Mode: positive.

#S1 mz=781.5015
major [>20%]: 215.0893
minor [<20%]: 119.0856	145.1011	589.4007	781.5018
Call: Likely formula C48H70O7 ([M+Na]+, ion C48H70NaO7+). Likely class: Prenol lipids. RT 8.2 min.
Chance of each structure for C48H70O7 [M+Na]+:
  Myxol 2'-(2,4-di-O-methyl-fucoside), COC1C(C)OC(OC(C=CC(C)=CC=CC(C)=CC=CC(C)=CC=CC=C(C)C=CC=C(C)C=CC2=C(C)CC(O)CC2(C)C)C(C)(C)O)C(OC)C1O 0.43
  something else 0.57
Assigned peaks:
  119.0856 = C9H11+
  145.1011 = C11H13+
  215.0893 = C8H16NaO5+
  589.4007 = C40H54NaO2+ loss of C8H16O5
  781.5018 = precursor

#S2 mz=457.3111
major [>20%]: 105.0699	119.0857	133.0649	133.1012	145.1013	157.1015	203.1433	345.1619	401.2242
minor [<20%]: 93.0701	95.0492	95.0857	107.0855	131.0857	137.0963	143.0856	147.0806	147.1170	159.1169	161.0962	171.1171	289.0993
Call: Likely formula C32H40O2 ([M+H]+, ion C32H41O2+). RT 8.2 min.
Chance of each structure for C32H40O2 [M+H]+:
  CC(C=CC=C(C)C=CC=O)=CC=CC=C(C)C=CC=C(C)C=CC1=C(C)C(=O)CCC1(C)C (in silico) 0.21
  something else 0.79
Assigned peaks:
  93.0701 = C7H9+
  95.0492 = C6H7O+
  95.0857 = C7H11+
  105.0699 = C8H9+
  107.0855 = C8H11+
  119.0857 = C9H11+
  131.0857 = C10H11+
  133.0649 = C9H9O+
  133.1012 = C10H13+
  137.0963 = C9H13O+
  143.0856 = C11H11+
  145.1013 = C11H13+
  147.0806 = C10H11O+
  147.1170 = C11H15+
  157.1015 = C12H13+
  159.1169 = C12H15+
  161.0962 = C11H13O+
  171.1171 = C13H15+
  203.1433 = C14H19O+

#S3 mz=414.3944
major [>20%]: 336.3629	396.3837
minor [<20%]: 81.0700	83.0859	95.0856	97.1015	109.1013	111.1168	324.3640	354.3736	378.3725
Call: Lipid Cer 25:0;O2 (C25H51NO3, [M+H]+); chains and positions are not fixed. RT 8.3 min.
Assigned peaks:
  81.0700 = C6H9+
  83.0859 = C6H11+
  95.0856 = C7H11+
  97.1015 = C7H13+
  109.1013 = C8H13+
  111.1168 = C8H15+
  324.3640 = C22H46N+ loss of C3H6O3
  336.3629 = C23H46N+ loss of C2H6O3
  354.3736 = C23H48NO+ loss of C2H4O2
  378.3725 = C25H48NO+ loss of 2 H2O
  396.3837 = C25H50NO2+ loss of H2O

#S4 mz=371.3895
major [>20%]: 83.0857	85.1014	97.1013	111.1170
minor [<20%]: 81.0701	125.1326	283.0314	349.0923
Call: Likely formula C24H50O2 ([M+H]+, ion C24H51O2+). Likely class: Fatty Acyls. RT 8.3 min.
Chance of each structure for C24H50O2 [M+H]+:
  tetracosane-1,14-diol, CCCCCCCCCCC(O)CCCCCCCCCCCCCO 0.08
  tetracosane-1,15-diol, CCCCCCCCCC(O)CCCCCCCCCCCCCCO 0.08
  tetracosane-1,12-diol, CCCCCCCCCCCCC(O)CCCCCCCCCCCO 0.08
  1,24-Tetracosanediol, OCCCCCCCCCCCCCCCCCCCCCCCCO 0.05
  CCCCCCCCCCCC(O)CCCCCCCCCCCCO (in silico) 0.04
  something else 0.67
Assigned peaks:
  81.0701 = C6H9+
  83.0857 = C6H11+
  85.1014 = C6H13+
  97.1013 = C7H13+
  111.1170 = C8H15+
  125.1326 = C9H17+

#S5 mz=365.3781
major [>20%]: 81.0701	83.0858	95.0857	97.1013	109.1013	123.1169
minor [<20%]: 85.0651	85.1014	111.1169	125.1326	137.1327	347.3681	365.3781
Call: Tentative composition C25H49O+. RT 8.5 min.
Assigned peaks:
  81.0701 = C6H9+
  83.0858 = C6H11+
  85.0651 = C5H9O+
  85.1014 = C6H13+
  95.0857 = C7H11+
  97.1013 = C7H13+
  109.1013 = C8H13+
  111.1169 = C8H15+
  123.1169 = C9H15+
  125.1326 = C9H17+
  137.1327 = C10H17+
  347.3681 = C25H47+ loss of H2O
  365.3781 = precursor

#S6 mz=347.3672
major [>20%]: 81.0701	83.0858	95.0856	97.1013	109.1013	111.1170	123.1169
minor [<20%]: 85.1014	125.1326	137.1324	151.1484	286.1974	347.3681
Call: Tentative composition C25H47+. RT 8.5 min.
Assigned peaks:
  81.0701 = C6H9+
  83.0858 = C6H11+
  85.1014 = C6H13+
  95.0856 = C7H11+
  97.1013 = C7H13+
  109.1013 = C8H13+
  111.1170 = C8H15+
  123.1169 = C9H15+
  125.1326 = C9H17+
  137.1324 = C10H17+
  151.1484 = C11H19+ loss of C14H28
  347.3681 = precursor

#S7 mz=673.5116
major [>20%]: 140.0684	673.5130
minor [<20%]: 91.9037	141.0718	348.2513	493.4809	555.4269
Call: Not annotated. RT 8.5 min.

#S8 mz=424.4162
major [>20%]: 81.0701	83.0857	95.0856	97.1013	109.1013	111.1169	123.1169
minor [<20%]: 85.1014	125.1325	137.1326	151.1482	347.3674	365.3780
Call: Ion formula C27H54NO2+; adduct and structure open. Another ion of the same compound would help confirm this. RT 8.5 min.
Assigned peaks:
  81.0701 = C6H9+
  83.0857 = C6H11+
  85.1014 = C6H13+
  95.0856 = C7H11+
  97.1013 = C7H13+
  109.1013 = C8H13+
  111.1169 = C8H15+
  123.1169 = C9H15+
  125.1325 = C9H17+
  137.1326 = C10H17+
  151.1482 = C11H19+
  347.3674 = C25H47+ loss of C2H7NO2
  365.3780 = C25H49O+ loss of C2H5NO

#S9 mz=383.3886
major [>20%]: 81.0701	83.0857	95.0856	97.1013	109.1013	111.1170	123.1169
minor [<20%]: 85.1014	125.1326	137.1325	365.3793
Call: Ion formula C25H51O2+; adduct and structure open. RT 8.6 min.
Assigned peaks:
  81.0701 = C6H9+
  83.0857 = C6H11+
  85.1014 = C6H13+
  95.0856 = C7H11+
  97.1013 = C7H13+
  109.1013 = C8H13+
  111.1170 = C8H15+
  123.1169 = C9H15+
  125.1326 = C9H17+
  137.1325 = C10H17+
  365.3793 = C25H49O+ loss of H2O

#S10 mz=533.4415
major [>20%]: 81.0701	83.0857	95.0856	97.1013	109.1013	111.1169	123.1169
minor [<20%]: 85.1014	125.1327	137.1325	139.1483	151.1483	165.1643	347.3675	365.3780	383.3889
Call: Likely formula C30H60O7 ([M+H]+, ion C30H61O7+). RT 8.6 min.
Assigned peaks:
  81.0701 = C6H9+
  83.0857 = C6H11+
  85.1014 = C6H13+
  95.0856 = C7H11+
  97.1013 = C7H13+
  109.1013 = C8H13+
  111.1169 = C8H15+
  123.1169 = C9H15+
  125.1327 = C9H17+
  137.1325 = C10H17+
  139.1483 = C10H19+
  151.1483 = C11H19+
  165.1643 = C12H21+
  365.3780 = C25H49O+ loss of C5H12O6
  383.3889 = C25H51O2+ loss of C5H10O5

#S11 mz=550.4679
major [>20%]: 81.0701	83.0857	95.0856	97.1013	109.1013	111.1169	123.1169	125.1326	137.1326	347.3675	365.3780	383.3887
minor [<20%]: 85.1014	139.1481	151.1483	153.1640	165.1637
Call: Likely formula C30H60O7 ([M+NH4]+, ion C30H64NO7+). Likely class: Fatty Acyls. RT 8.6 min.
Assigned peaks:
  81.0701 = C6H9+
  83.0857 = C6H11+
  85.1014 = C6H13+
  95.0856 = C7H11+
  97.1013 = C7H13+
  109.1013 = C8H13+
  111.1169 = C8H15+
  123.1169 = C9H15+
  125.1326 = C9H17+
  137.1326 = C10H17+
  139.1481 = C10H19+
  151.1483 = C11H19+
  153.1640 = C11H21+
  165.1637 = C12H21+
  383.3887 = C25H51O2+ loss of C5H13NO5

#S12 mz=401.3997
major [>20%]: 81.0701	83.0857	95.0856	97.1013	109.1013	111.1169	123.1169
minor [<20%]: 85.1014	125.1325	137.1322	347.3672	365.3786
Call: Likely formula C25H52O3 ([M+H]+, ion C25H53O3+). RT 8.6 min.
Assigned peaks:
  81.0701 = C6H9+
  83.0857 = C6H11+
  85.1014 = C6H13+
  95.0856 = C7H11+
  97.1013 = C7H13+
  109.1013 = C8H13+
  111.1169 = C8H15+
  123.1169 = C9H15+
  125.1325 = C9H17+
  137.1322 = C10H17+
  347.3672 = C25H47+ loss of 3 H2O
  365.3786 = C25H49O+ loss of 2 H2O

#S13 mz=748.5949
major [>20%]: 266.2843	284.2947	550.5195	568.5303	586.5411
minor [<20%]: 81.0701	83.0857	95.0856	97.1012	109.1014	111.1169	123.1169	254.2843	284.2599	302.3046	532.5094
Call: Lipid HexCer 35:0;O4 (C41H81NO10, [M+H]+); chains and positions are not fixed. RT 8.9 min.
Assigned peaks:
  81.0701 = C6H9+
  83.0857 = C6H11+
  95.0856 = C7H11+
  97.1012 = C7H13+
  109.1014 = C8H13+
  111.1169 = C8H15+
  123.1169 = C9H15+
  254.2843 = C17H36N+
  266.2843 = C18H36N+
  284.2947 = C18H38NO+
  302.3046 = C18H40NO2+
  550.5195 = C35H68NO3+ loss of C6H14O7
  568.5303 = C35H70NO4+ loss of C6H12O6
  586.5411 = C35H72NO5+ loss of C6H10O5

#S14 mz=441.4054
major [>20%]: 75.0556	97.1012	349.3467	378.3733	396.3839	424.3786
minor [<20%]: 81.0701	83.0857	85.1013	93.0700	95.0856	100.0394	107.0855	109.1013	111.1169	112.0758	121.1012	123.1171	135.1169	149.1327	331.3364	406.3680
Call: Ion formula C26H53N2O3+; adduct and structure open. RT 9.0 min.
Assigned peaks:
  75.0556 = C2H7N2O+
  81.0701 = C6H9+
  83.0857 = C6H11+
  85.1013 = C6H13+
  93.0700 = C7H9+
  95.0856 = C7H11+
  97.1012 = C7H13+
  100.0394 = C4H6NO2+
  107.0855 = C8H11+
  109.1013 = C8H13+
  111.1169 = C8H15+
  112.0758 = C6H10NO+
  121.1012 = C9H13+
  123.1171 = C9H15+
  135.1169 = C10H15+
  149.1327 = C11H17+
  331.3364 = C24H43+ loss of C2H10N2O3
  349.3467 = C24H45O+ loss of C2H8N2O2
  378.3733 = C25H48NO+ loss of CH5NO2
  396.3839 = C25H50NO2+ loss of CH3NO
  406.3680 = C26H48NO2+ loss of H2O + NH3
  424.3786 = C26H50NO3+ loss of NH3

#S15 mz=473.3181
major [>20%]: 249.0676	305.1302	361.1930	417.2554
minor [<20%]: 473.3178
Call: Likely formula C29H45O3P ([M+H]+, ion C29H46O3P+). Likely class: Benzene and substituted derivatives. RT 9.0 min.
Chance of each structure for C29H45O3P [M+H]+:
  CC(C)(C)c1ccc(OP(C)(=O)Oc2ccc(C(C)(C)C)cc2C(C)(C)C)c(C(C)(C)C)c1 0.25
  bis(2,4-ditert-butylphenyl) methyl phosphite, COP(Oc1ccc(C(C)(C)C)cc1C(C)(C)C)Oc1ccc(C(C)(C)C)cc1C(C)(C)C 0.14
  Cc1cc(C(C)(C)C)c(OP(O)Oc2ccc(C(C)(C)C)cc2C(C)(C)C)c(C(C)(C)C)c1 0.11
  something else 0.50
Assigned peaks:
  249.0676 = C13H14O3P+
  305.1302 = C17H22O3P+ loss of C12H24
  361.1930 = C21H30O3P+ loss of C8H16
  417.2554 = C25H38O3P+ loss of C4H8
  473.3178 = precursor

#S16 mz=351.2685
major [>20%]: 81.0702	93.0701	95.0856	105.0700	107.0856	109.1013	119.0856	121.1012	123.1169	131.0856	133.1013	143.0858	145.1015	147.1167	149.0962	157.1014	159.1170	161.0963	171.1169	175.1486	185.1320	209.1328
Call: Ion formula C25H35O+; adduct and structure open. Likely class: Prenol lipids. RT 9.1 min.
Assigned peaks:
  81.0702 = C6H9+
  93.0701 = C7H9+
  95.0856 = C7H11+
  105.0700 = C8H9+
  107.0856 = C8H11+
  109.1013 = C8H13+
  119.0856 = C9H11+
  121.1012 = C9H13+
  123.1169 = C9H15+
  131.0856 = C10H11+
  133.1013 = C10H13+
  143.0858 = C11H11+
  145.1015 = C11H13+
  147.1167 = C11H15+
  149.0962 = C10H13O+
  157.1014 = C12H13+ loss of C13H22O
  159.1170 = C12H15+ loss of C13H20O
  161.0963 = C11H13O+ loss of C14H22
  171.1169 = C13H15+ loss of C12H20O
  175.1486 = C13H19+ loss of C12H16O
  185.1320 = C14H17+ loss of C11H18O
  209.1328 = C16H17+ loss of C9H18O

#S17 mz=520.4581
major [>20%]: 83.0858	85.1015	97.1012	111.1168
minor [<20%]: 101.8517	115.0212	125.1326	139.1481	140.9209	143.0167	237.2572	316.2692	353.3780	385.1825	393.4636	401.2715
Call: Likely formula C29H58O6 ([M+NH4]+, ion C29H62NO6+). RT 9.1 min.
Assigned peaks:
  83.0858 = C6H11+
  85.1015 = C6H13+
  97.1012 = C7H13+
  111.1168 = C8H15+
  125.1326 = C9H17+
  139.1481 = C10H19+
  237.2572 = C17H33+
  353.3780 = C24H49O+ loss of C5H13NO5

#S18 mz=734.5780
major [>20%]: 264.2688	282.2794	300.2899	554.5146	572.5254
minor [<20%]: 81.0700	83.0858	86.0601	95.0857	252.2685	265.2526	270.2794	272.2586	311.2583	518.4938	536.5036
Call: Likely formula C40H79NO10 ([M+H]+, ion C40H80NO10+). Likely class: Sphingolipids. RT 9.3 min.
Assigned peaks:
  81.0700 = C6H9+
  83.0858 = C6H11+
  86.0601 = C4H8NO+
  95.0857 = C7H11+
  252.2685 = C17H34N+
  264.2688 = C18H34N+
  265.2526 = C18H33O+
  270.2794 = C17H36NO+
  272.2586 = C16H34NO2+
  282.2794 = C18H36NO+
  300.2899 = C18H38NO2+
  311.2583 = C19H35O3+
  536.5036 = C34H66NO3+ loss of C6H14O7
  554.5146 = C34H68NO4+ loss of C6H12O6
  572.5254 = C34H70NO5+ loss of C6H10O5

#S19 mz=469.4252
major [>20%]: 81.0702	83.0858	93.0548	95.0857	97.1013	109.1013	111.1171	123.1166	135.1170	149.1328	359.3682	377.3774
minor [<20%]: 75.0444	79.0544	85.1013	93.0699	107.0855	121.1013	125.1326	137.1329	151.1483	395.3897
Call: Lipid MG 26:1 (C29H56O4, [M+H]+); chains and positions are not fixed. RT 9.3 min.
Assigned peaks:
  75.0444 = C3H7O2+
  79.0544 = C6H7+
  81.0702 = C6H9+
  83.0858 = C6H11+
  85.1013 = C6H13+
  93.0548 = C3H9O3+
  93.0699 = C7H9+
  95.0857 = C7H11+
  97.1013 = C7H13+
  107.0855 = C8H11+
  109.1013 = C8H13+
  111.1171 = C8H15+
  121.1013 = C9H13+
  123.1166 = C9H15+
  125.1326 = C9H17+
  135.1170 = C10H15+
  137.1329 = C10H17+
  149.1328 = C11H17+
  151.1483 = C11H19+
  359.3682 = C26H47+ loss of C3H10O4
  377.3774 = C26H49O+ loss of C3H8O3
  395.3897 = C26H51O2+ loss of C3H6O2

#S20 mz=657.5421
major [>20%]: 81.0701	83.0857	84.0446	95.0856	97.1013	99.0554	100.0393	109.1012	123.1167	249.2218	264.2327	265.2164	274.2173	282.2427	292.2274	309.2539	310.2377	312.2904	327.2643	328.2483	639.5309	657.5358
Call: Likely formula C37H72N2O7 ([M+H]+, ion C37H73N2O7+). RT 9.4 min.
Assigned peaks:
  81.0701 = C6H9+
  83.0857 = C6H11+
  84.0446 = C4H6NO+
  95.0856 = C7H11+
  97.1013 = C7H13+
  99.0554 = C4H7N2O+
  100.0393 = C4H6NO2+
  109.1012 = C8H13+
  123.1167 = C9H15+
  249.2218 = C17H29O+
  264.2327 = C17H30NO+
  265.2164 = C17H29O2+
  274.2173 = C18H28NO+
  282.2427 = C17H32NO2+
  292.2274 = C18H30NO2+
  309.2539 = C18H33N2O2+
  310.2377 = C18H32NO3+
  312.2904 = C19H38NO2+
  327.2643 = C18H35N2O3+
  328.2483 = C18H34NO4+
  639.5309 = C37H71N2O6+ loss of H2O
  657.5358 = precursor

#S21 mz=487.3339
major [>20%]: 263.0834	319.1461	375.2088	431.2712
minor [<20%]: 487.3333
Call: Likely formula C30H47O3P ([M+H]+, ion C30H48O3P+). Likely class: Benzene and substituted derivatives. RT 9.4 min.
Chance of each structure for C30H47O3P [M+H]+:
  CCP(=O)(Oc1ccc(C(C)(C)C)cc1C(C)(C)C)Oc1ccc(C(C)(C)C)cc1C(C)(C)C (in silico) 0.08
  bis(2,4-ditert-butyl-6-methylphenyl) hydrogen phosphite, Cc1cc(C(C)(C)C)cc(C(C)(C)C)c1OP(O)Oc1c(C)cc(C(C)(C)C)cc1C(C)(C)C 0.06
  bis(2,4-ditert-butylphenyl) ethyl phosphite, CCOP(Oc1ccc(C(C)(C)C)cc1C(C)(C)C)Oc1ccc(C(C)(C)C)cc1C(C)(C)C 0.04
  bis(2,6-ditert-butyl-4-methylphenyl) hydrogen phosphite, Cc1cc(C(C)(C)C)c(OP(O)Oc2c(C(C)(C)C)cc(C)cc2C(C)(C)C)c(C(C)(C)C)c1 0.04
  something else 0.78
Assigned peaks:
  263.0834 = C14H16O3P+
  319.1461 = C18H24O3P+ loss of C12H24
  375.2088 = C22H32O3P+ loss of C8H16
  431.2712 = C26H40O3P+ loss of C4H8
  487.3333 = precursor

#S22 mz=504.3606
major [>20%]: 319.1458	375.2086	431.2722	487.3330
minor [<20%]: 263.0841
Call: Ion formula C30H51NO3P+; adduct and structure open. Another ion of the same compound would help confirm this. RT 9.4 min.
Assigned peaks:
  263.0841 = C14H16O3P+
  319.1458 = C18H24O3P+ loss of C12H27N
  375.2086 = C22H32O3P+ loss of C8H19N
  431.2722 = C26H40O3P+ loss of C4H11N
  487.3330 = C30H48O3P+ loss of NH3

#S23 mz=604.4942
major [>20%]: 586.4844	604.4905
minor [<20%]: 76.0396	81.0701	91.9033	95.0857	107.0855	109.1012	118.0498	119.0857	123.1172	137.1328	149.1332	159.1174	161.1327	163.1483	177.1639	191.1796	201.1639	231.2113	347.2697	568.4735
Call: Ion formula C37H66NO5+; adduct and structure open. RT 9.5 min.
Assigned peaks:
  76.0396 = C2H6NO2+
  81.0701 = C6H9+
  95.0857 = C7H11+
  107.0855 = C8H11+
  109.1012 = C8H13+
  118.0498 = C4H8NO3+
  119.0857 = C9H11+
  123.1172 = C9H15+
  137.1328 = C10H17+
  149.1332 = C11H17+
  159.1174 = C12H15+
  161.1327 = C12H17+
  163.1483 = C12H19+
  177.1639 = C13H21+
  191.1796 = C14H23+
  201.1639 = C15H21+
  231.2113 = C17H27+
  568.4735 = C37H62NO3+ loss of 2 H2O
  586.4844 = C37H64NO4+ loss of H2O
  604.4905 = precursor

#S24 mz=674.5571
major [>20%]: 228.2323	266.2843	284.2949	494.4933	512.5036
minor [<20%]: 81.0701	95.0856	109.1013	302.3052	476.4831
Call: Ion formula C38H76NO8+; adduct and structure open. Likely class: Sphingolipids. RT 9.5 min.
Assigned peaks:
  81.0701 = C6H9+
  95.0856 = C7H11+
  109.1013 = C8H13+
  228.2323 = C14H30NO+
  266.2843 = C18H36N+
  284.2949 = C18H38NO+
  302.3052 = C18H40NO2+
  476.4831 = C32H62NO+ loss of C6H14O7
  494.4933 = C32H64NO2+ loss of C6H12O6
  512.5036 = C32H66NO3+ loss of C6H10O5

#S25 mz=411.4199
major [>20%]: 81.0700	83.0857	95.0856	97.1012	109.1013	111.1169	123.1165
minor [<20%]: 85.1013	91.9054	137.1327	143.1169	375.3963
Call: Ion formula C27H55O2+; adduct and structure open. RT 9.7 min.
Assigned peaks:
  81.0700 = C6H9+
  83.0857 = C6H11+
  85.1013 = C6H13+
  95.0856 = C7H11+
  97.1012 = C7H13+
  109.1013 = C8H13+
  111.1169 = C8H15+
  123.1165 = C9H15+
  137.1327 = C10H17+

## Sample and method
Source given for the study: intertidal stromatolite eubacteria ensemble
MS platform: Q Exactive
Preparation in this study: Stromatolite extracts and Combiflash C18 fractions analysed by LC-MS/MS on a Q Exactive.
This injection: setting: intertidal pool
Dataset: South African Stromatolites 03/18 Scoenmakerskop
